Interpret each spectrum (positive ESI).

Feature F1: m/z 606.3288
[131.0863,3.2]
[173.0982,9.2]
[219.1183,3.3]
[221.1345,8.2] = C17H17+
[223.1136,4.6] = C16H15O+
[223.1502,10.3] = C17H19+
[233.1346,4.6] = C18H17+
[235.1505,14.0]
[237.1651,3.3]
[247.1504,9.6] = C19H19+
[249.1280,3.2]
[251.1451,16.1] = C18H19O+
[252.1474,3.4]
[253.1595,3.2]
[263.1454,34.7]
[264.1488,7.6]
[265.1609,34.4]
[266.1636,7.4]
[275.1450,10.2] = C20H19O+
[281.1554,9.8] = C19H21O2+
[283.1710,13.8] = C19H23O2+
[293.1564,100.0]
[294.1590,19.3]
[311.1661,27.5]
[312.1688,6.0]
[325.1808,4.7] = C21H25O3+
[351.1959,5.2] = C23H27O3+
[353.1763,23.8]
[354.1792,6.1]
[381.2075,34.0]
[382.2101,8.5]
[441.2281,15.4] = C26H33O6+
[442.2312,4.5]
[469.2586,4.6] = C28H37O6+
[529.2798,12.7] = C30H41O8+ (loss of C2H7NO2)
[530.2818,4.7]
What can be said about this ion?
Composition C32H48NO10+; not identified further. Confidence 0.99. Observed at 8.8 min.

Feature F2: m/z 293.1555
[131.0845,7.4] = C10H11+
[147.0789,4.4] = C10H11O+
[194.1134,4.3]
[195.1180,6.4] = C15H15+ (loss of C5H6O2)
[205.1025,4.6] = C16H13+ (loss of C4H8O2)
[207.1194,7.1]
[217.0973,5.4]
[219.1187,60.5] = C17H15+ (loss of C3H6O2)
[220.1217,12.3]
[221.1328,13.5] = C17H17+ (loss of C3H4O2)
[222.1402,8.6]
[223.1144,4.6]
[223.1532,10.4]
[232.1277,8.7]
[233.1361,15.7]
[235.1147,6.8]
[235.1488,11.0] = C18H19+ (loss of C2H2O2)
[236.1196,7.4]
[237.1296,13.4] = C17H17O+ (loss of C3H4O)
[237.1646,6.0] = C18H21+ (loss of C2O2)
[245.1393,6.0]
[247.1493,21.4] = C19H19+ (loss of CH2O2)
[248.1227,23.0]
[249.1250,10.0]
[250.1406,12.0]
[251.1429,38.9] = C18H19O+ (loss of C2H2O)
[252.1442,4.6]
[260.1254,5.3]
[261.1239,5.3] = C19H17O+ (loss of CH4O)
[263.1439,62.7] = C19H19O+ (loss of CH2O)
[264.1449,5.8]
[265.1622,13.9]
[275.1449,21.8] = C20H19O+ (loss of H2O)
[276.1495,5.1]
[278.1337,4.1]
[293.1556,100.0] = C20H21O2+ (precursor)
Best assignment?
Composition C20H21O2+; not identified further. Confidence 0.91. Observed at 8.8 min.

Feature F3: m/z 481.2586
[105.0342,17.3] = C7H5O+
[107.0471,6.1] = C7H7O+
[121.1186,3.3]
[127.1126,3.3]
[133.1005,8.6] = C10H13+
[159.1153,3.3]
[161.0956,4.8] = C11H13O+
[163.1183,5.3]
[163.1493,3.2]
[165.1653,4.1] = C12H21+
[171.1252,3.5]
[187.1146,3.9]
[191.1414,3.7]
[193.1645,6.4]
[197.1365,4.1]
[199.1490,3.6]
[201.1277,3.9]
[211.1500,5.6] = C16H19+
[219.1385,9.8] = C14H19O2+
[239.1478,3.6]
[241.1663,5.1]
[243.1346,5.2] = C16H19O2+
[253.1935,8.1] = C19H25+
[257.1546,9.4] = C17H21O2+
[263.1825,3.2]
[271.2070,19.0] = C19H27O+
[281.1907,27.0] = C20H25O+
[282.1938,3.5]
[289.2189,5.3] = C19H29O2+
[299.2029,100.0] = C20H27O2+
[300.2043,18.2]
[411.2551,3.2]
[421.2367,6.9] = C27H33O4+ (loss of C2H4O2)
[422.2363,3.9]
[439.2473,3.9]
[481.2567,7.3] = C29H37O6+ (precursor)
Which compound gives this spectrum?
Composition C29H37O6+; not identified further. Confidence 1.00. Observed at 8.8 min.

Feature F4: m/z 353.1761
[79.0517,5.6]
[131.0895,8.0]
[171.0842,5.6]
[173.1081,10.6]
[193.1121,6.7]
[209.0886,7.6]
[209.0968,10.7] = C15H13O+
[218.1095,5.7]
[221.1323,26.4] = C17H17+
[222.1412,10.1]
[223.1501,19.2] = C17H19+
[225.1313,17.0]
[235.1115,7.0] = C17H15O+
[235.1513,21.8]
[236.1557,14.7]
[237.1550,9.4]
[239.1112,7.0]
[245.1391,7.4]
[247.1517,14.1]
[248.1109,6.5]
[249.1266,8.1] = C18H17O+
[249.1511,7.4]
[251.1450,33.9] = C18H19O+
[252.1532,10.3]
[260.1170,9.9]
[263.1445,100.0] = C19H19O+ (loss of C3H6O3)
[264.1443,14.7]
[265.1628,55.5]
[275.1385,6.3]
[281.1591,17.8]
[282.1573,15.3]
[293.1549,88.3] = C20H21O2+ (loss of C2H4O2)
[294.1551,17.4]
[311.1710,21.6]
[325.1796,9.9] = C21H25O3+ (loss of CO)
[353.1758,28.0] = C22H25O4+ (precursor)
What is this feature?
Composition C22H25O4+; not identified further. Confidence 0.99. Observed at 8.8 min.

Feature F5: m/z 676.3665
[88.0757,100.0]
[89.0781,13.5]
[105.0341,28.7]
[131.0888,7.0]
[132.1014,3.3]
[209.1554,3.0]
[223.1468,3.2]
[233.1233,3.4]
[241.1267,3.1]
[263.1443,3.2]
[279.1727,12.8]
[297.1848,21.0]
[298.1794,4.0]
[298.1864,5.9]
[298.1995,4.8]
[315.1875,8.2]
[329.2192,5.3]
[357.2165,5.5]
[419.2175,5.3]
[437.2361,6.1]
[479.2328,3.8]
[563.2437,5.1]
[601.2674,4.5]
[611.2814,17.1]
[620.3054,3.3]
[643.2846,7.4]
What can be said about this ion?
No confident match or formula. Observed at 8.8 min.

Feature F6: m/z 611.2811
[165.0930,2.2]
[173.0982,2.8]
[221.1339,4.3] = C17H17+
[235.1500,3.6] = C18H19+
[251.1421,1.6]
[263.1446,9.7] = C19H19O+
[264.1457,2.1]
[265.1548,6.6] = C17H22NaO+
[281.1491,2.0] = C17H22NaO2+
[293.1543,9.6] = C20H21O2+
[295.1669,1.6]
[311.1638,5.4]
[375.1568,2.3] = C22H24NaO4+
[381.2076,1.9]
[403.1925,1.9]
[491.2370,4.6]
[501.2375,1.5]
[523.2301,7.4]
[524.2335,1.6]
[551.2610,48.2] = C30H40NaO8+ (loss of C2H4O2)
[552.2637,14.2]
[553.2600,1.5]
[611.2791,100.0] = C32H44NaO10+ (precursor)
Identity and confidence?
Likely formula C32H44O10 ([M+Na]+, ion C32H44NaO10+). Confidence 0.97. Observed at 8.9 min.

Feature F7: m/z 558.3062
[105.0338,24.5] = C7H5O+
[107.0499,17.4] = C7H7O+
[133.1013,7.1] = C10H13+
[135.1177,6.3] = C10H15+
[161.1343,5.9]
[163.1137,8.0]
[173.1341,5.1] = C13H17+
[175.1128,5.6] = C12H15O+
[175.1486,8.1] = C13H19+
[187.1135,5.3] = C13H15O+
[191.1444,6.2] = C13H19O+
[193.1613,9.5]
[197.1344,4.6] = C15H17+
[201.1291,5.1] = C14H17O+
[211.1511,7.0]
[219.1392,13.2] = C14H19O2+
[225.1647,5.9] = C17H21+
[239.1446,8.2] = C17H19O+
[241.1600,5.7] = C17H21O+
[243.1750,6.5] = C17H23O+
[253.1968,14.9] = C19H25+
[257.1549,5.1] = C17H21O2+
[271.2071,23.8] = C19H27O+
[272.2100,6.0]
[281.1919,39.7]
[282.1947,9.2]
[299.2014,100.0] = C20H27O2+
[300.2054,24.7]
[313.2176,5.7] = C21H29O2+
[317.2109,14.3] = C20H29O3+
[331.2290,4.9]
[341.2115,4.5] = C22H29O3+
[393.2412,7.3] = C26H33O3+
[421.2367,11.3] = C27H33O4+
[439.2487,4.9] = C27H35O5+
[481.2567,6.3] = C29H37O6+ (loss of C2H7NO2)
Which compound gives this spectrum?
Likely formula C31H40O8 ([M+NH4]+, ion C31H44NO8+). Confidence 0.91. Observed at 8.9 min.

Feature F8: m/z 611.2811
[71.0477,1.6]
[145.0629,1.8]
[189.0918,2.8] = C12H13O2+
[195.1205,1.5]
[212.1650,1.6]
[221.1358,3.6] = C10H21O5+
[235.1479,2.8]
[249.1298,1.6]
[263.1468,12.7] = C12H23O6+
[264.1482,3.9]
[265.1609,6.8]
[266.1627,1.9]
[275.1491,2.7]
[281.1555,3.7] = C19H21O2+
[282.1576,1.9]
[283.1765,2.4] = C12H27O7+
[293.1552,16.9] = C20H21O2+
[294.1577,5.7]
[297.1844,1.5]
[311.1616,5.5]
[312.1700,3.3]
[313.1788,1.6]
[375.1562,1.9]
[381.2056,2.0]
[441.2166,2.8]
[463.2015,2.4]
[491.2406,7.7]
[523.2213,6.1]
[524.2322,2.6]
[551.2593,48.8] = C30H40NaO8+ (loss of C2H4O2)
[551.3389,2.3]
[552.2635,14.7]
[553.2640,4.4]
[609.2397,1.6]
[611.2817,100.0] = C32H44NaO10+ (precursor)
Which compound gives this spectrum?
Likely formula C32H44O10 ([M+Na]+, ion C32H44NaO10+). Confidence 0.95. Observed at 8.9 min.

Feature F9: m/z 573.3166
[83.0479,17.1] = C5H7O+
[161.0663,11.8]
[181.1024,6.6] = C14H13+
[197.0998,5.9] = C7H17O6+
[199.1158,16.7]
[201.0919,6.6] = C13H13O2+
[209.1369,10.0] = C9H21O5+
[210.1381,5.7]
[211.1179,9.5] = C8H19O6+
[213.1268,6.6] = C15H17O+
[225.1254,12.9]
[233.1154,6.9]
[235.1475,6.2] = C18H19+
[237.1382,5.6] = C16H17N2+
[237.1670,5.6] = C11H25O5+
[251.1403,6.7]
[253.1272,6.3] = C10H21O7+
[254.1320,6.3]
[257.1200,10.6]
[263.1439,6.1] = C19H19O+
[265.1588,10.4] = C19H21O+
[267.1778,26.3] = C12H27O6+
[275.1274,8.1] = C16H19O4+
[277.1591,35.0] = C20H21O+
[285.1827,7.5]
[293.1541,28.0] = C20H21O2+
[294.1564,9.3]
[295.1679,100.0]
[296.1740,22.4]
[311.1628,11.0]
[312.1673,9.1]
[313.1810,16.3] = C20H25O3+
[337.1800,14.7] = C22H25O3+
[355.1933,26.5] = C22H27O4+
[513.3450,8.9]
[573.3162,59.9] = C31H45N2O8+ (precursor)
What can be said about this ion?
Composition C31H45N2O8+; not identified further. Another ion of the same compound would help confirm this. Confidence 0.90. Observed at 9.0 min.

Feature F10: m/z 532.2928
[83.0490,3.5]
[211.1128,3.1]
[225.1287,3.8]
[237.1284,5.9] = C17H17O+
[239.1082,3.8]
[249.1652,4.2] = C19H21+
[253.1237,4.2] = C17H17O2+
[267.1761,15.2] = C19H23O+
[268.1787,3.4]
[277.1603,17.2] = C20H21O+
[278.1639,4.1]
[295.1722,100.0] = C13H27O7+
[296.1745,18.6]
[313.1816,20.1]
[314.1843,4.6]
[327.1964,4.1] = C21H27O3+
[337.1811,15.1]
[338.1841,4.0]
[355.1917,17.1] = C22H27O4+
[356.1941,4.3]
[395.2222,4.2] = C25H31O4+
[415.2108,3.3]
[532.2905,3.1] = C29H42NO8+ (precursor)
What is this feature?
Likely formula C29H38O8 ([M+NH4]+, ion C29H42NO8+). Likely class: Prenol lipids. Confidence 0.93. Observed at 9.0 min.

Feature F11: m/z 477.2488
[83.0843,8.6] = C6H11+
[133.1029,5.9]
[145.1018,8.6] = C11H13+
[147.0811,10.0] = C10H11O+
[147.1192,8.7]
[149.0973,15.9] = C10H13O+
[157.1024,11.8] = C12H13+
[159.1189,10.7]
[161.0967,8.7] = C11H13O+
[167.1081,13.0] = C10H15O2+
[175.1145,11.9]
[187.1145,5.9]
[189.1274,8.3] = C13H17O+
[199.1105,6.4] = C14H15O+
[201.1280,7.2] = C14H17O+
[209.1161,14.3] = C12H17O3+
[211.1499,11.7] = C16H19+
[213.1295,7.2] = C15H17O+
[221.1291,6.6]
[237.1637,14.9] = C18H21+
[239.1447,16.5] = C17H19O+
[251.1784,8.1] = C19H23+
[255.1761,12.0] = C18H23O+
[269.1891,16.6] = C19H25O+
[279.1756,43.3] = C20H23O+
[280.1800,9.5]
[297.1857,60.3] = C20H25O2+
[298.1906,24.5]
[315.1971,10.8] = C20H27O3+
[339.1965,7.8] = C22H27O3+
[357.2051,28.0] = C22H29O4+
[358.2075,9.8]
[389.2332,9.2] = C23H33O5+ (loss of C3H4O3)
[399.2173,8.2] = C24H31O5+ (loss of C2H6O3)
[417.2265,100.0] = C24H33O6+ (loss of C2H4O2)
[418.2289,25.1]
What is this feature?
Likely formula C26H36O8 ([M+H]+, ion C26H37O8+). Likely class: Prenol lipids. Confidence 0.99. Observed at 9.0 min.

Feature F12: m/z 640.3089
[109.1014,4.8] = C8H13+
[131.0500,100.0] = C9H7O+
[132.0515,10.6]
[135.0817,5.4] = C9H11O+
[147.0814,8.9] = C10H11O+
[161.0976,21.7] = C11H13O+
[171.1187,7.1]
[173.0965,4.3] = C12H13O+
[177.0913,5.2] = C11H13O2+
[201.1255,9.8] = C14H17O+
[213.1280,8.8] = C15H17O+
[225.1302,7.0] = C9H21O6+
[225.1635,5.6] = C17H21+
[229.1242,5.3] = C15H17O2+
[229.1597,5.5] = C16H21O+
[239.1435,5.0] = C17H19O+
[249.1683,6.1] = C12H25O5+
[253.1617,12.2] = C11H25O6+
[257.1899,4.8] = C18H25O+
[267.1747,32.7] = C19H23O+
[268.1808,6.6]
[277.1628,9.6] = C13H25O6+
[285.1855,15.1] = C19H25O2+
[295.1700,41.8] = C20H23O2+
[296.1724,9.4]
[313.1805,42.2] = C20H25O3+
[314.1841,8.2]
[331.1945,8.2]
[355.1902,13.4] = C22H27O4+
[373.2024,13.7]
[415.2140,12.0]
[416.2165,5.3]
[475.2310,94.2]
[476.2310,23.7] = C25H34NO8+
[563.2629,53.9] = C33H39O8+ (loss of C2H7NO2)
[564.2653,14.6]
What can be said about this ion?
Composition C35H46NO10+; not identified further. Confidence 0.99. Observed at 9.0 min.

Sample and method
Acquired on: Maxis II q-TOF
Preparation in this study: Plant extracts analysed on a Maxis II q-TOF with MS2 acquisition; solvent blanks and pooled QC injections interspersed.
Run type: pooled QC
Project: Various plant parts
Accession: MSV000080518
